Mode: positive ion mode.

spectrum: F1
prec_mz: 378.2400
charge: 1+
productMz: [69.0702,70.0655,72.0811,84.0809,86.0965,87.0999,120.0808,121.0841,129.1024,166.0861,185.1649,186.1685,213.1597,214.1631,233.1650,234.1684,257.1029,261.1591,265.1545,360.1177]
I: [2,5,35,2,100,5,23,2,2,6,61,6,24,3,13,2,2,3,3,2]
assignment: [null,"C4H8N+","C4H10N+",null,"C5H12N+",null,"C8H10N+",null,null,"C9H12NO2+","C10H21N2O+",null,"C11H21N2O2+",null,"C14H21N2O+",null,null,null,null,null]
-> C20H32N3O4+; most likely C20H31N3O4 as [M+H]+. No structure assigned. Likely class: Polypeptides. Confidence 0.98. Observed at 153 s.
Possible structures for C20H31N3O4 [M+H]+ (probability): Ile-Val-Phe, CCC(C)C(N)C(=O)NC(C(=O)NC(Cc1ccccc1)C(=O)O)C(C)C, p=44%; Leu-Val-Phe, CC(C)CC(N)C(=O)NC(C(=O)NC(Cc1ccccc1)C(=O)O)C(C)C, p=4%; Val-Ile-Phe, CCC(C)C(NC(=O)C(N)C(C)C)C(=O)NC(Cc1ccccc1)C(=O)O, p=3%; other, p=49%

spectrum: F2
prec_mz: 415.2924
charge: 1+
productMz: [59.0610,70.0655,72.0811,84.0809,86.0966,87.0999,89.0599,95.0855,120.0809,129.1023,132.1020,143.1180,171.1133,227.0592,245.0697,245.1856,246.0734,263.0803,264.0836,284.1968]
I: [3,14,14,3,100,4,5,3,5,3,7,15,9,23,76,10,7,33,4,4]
assignment: [null,"C4H8N+","C4H10N+",null,"C5H12N+",null,null,null,"C8H10N+",null,"C6H14NO2+","C7H15N2O+","C8H15N2O2+",null,null,"C12H25N2O3+",null,null,null,null]
-> C20H39N4O5+; most likely C20H38N4O5 as [M+H]+. No structure assigned. Confidence 0.99. Observed at 164 s.

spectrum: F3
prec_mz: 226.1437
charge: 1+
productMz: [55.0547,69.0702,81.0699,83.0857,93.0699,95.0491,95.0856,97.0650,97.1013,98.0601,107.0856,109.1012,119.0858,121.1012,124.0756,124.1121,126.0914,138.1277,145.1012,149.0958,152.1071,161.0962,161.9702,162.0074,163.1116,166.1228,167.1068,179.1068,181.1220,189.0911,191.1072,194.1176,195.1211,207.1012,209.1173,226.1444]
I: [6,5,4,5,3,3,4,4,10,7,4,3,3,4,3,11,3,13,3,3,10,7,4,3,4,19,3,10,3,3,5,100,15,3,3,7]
assignment: ["C4H7+","C5H9+",null,"C6H11+",null,null,"C7H11+",null,"C7H13+","C5H8NO+","C8H11+",null,null,"C9H13+",null,"C8H14N+",null,"C9H16N+ loss of C3H4O3",null,null,"C9H14NO+ loss of C3H6O2","C11H13O+ loss of CH7NO2",null,null,null,"C10H16NO+ loss of C2H4O2",null,"C11H15O2+ loss of CH5NO",null,null,"C12H15O2+ loss of H2O + NH3","C11H16NO2+ loss of CH4O",null,null,null,"precursor"]
-> Composition C12H20NO3+; not identified further. Confidence 1.00. Observed at 167 s.

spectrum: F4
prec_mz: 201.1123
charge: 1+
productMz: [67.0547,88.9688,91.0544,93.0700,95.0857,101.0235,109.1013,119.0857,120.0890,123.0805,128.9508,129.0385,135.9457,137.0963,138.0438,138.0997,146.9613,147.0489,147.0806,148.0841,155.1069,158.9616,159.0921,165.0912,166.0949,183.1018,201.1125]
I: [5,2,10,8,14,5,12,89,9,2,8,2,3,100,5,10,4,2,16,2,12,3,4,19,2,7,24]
assignment: ["C5H7+",null,"C7H7+","C7H9+","C7H11+","C4H5O3+","C8H13+ loss of C2H4O4","C9H11+ loss of CH6O4",null,null,null,null,null,"C9H13O+ loss of CH2O2 + H2O",null,null,null,null,"C10H11O+ loss of 3 H2O",null,"C9H15O2+ loss of CH2O2",null,null,"C10H13O2+ loss of 2 H2O",null,"C10H15O3+ loss of H2O","precursor"]
-> Composition C10H17O4+; not identified further. Confidence 1.00. Observed at 177 s.

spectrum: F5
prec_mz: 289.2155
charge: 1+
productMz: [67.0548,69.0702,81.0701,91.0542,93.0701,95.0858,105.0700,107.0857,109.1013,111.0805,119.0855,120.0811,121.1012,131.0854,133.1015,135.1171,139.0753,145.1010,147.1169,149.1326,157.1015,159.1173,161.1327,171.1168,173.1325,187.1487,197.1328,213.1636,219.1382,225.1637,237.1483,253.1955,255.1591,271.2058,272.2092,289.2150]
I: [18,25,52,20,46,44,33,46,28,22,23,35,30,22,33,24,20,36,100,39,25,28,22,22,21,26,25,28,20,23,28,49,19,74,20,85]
assignment: ["C5H7+","C5H9+","C6H9+","C7H7+","C7H9+","C7H11+","C8H9+","C8H11+","C8H13+",null,"C9H11+",null,"C9H13+","C10H11+","C10H13+","C10H15+",null,"C11H13+","C11H15+","C11H17+","C12H13+","C12H15+","C12H17+","C13H15+","C13H17+","C14H19+",null,"C16H21+ loss of C3H8O2",null,"C17H21+ loss of C2H8O2",null,"C19H25+ loss of 2 H2O",null,"C19H27O+ loss of H2O",null,"precursor"]
-> Tentative: Dehydroepiandrosterone (C19H28O2, [M+H]+), CC12CCC3C(CC=C4CC(O)CCC43C)C1CCC2=O, or a close isomer. The isomer androstanedione (CC12CCC3C(CCC4CC(=O)CCC43C)C1CCC2=O) fits about as well. (Steroids and steroid derivatives). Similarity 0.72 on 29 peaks. Observed at 184 s.

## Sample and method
Sample origin: Rattus norvegicus
MS platform: Q Exactive
Preparation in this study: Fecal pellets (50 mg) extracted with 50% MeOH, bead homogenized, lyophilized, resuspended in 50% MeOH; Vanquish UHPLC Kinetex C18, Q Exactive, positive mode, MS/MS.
Sample metadata: material: feces
Study: ONR RatStudy
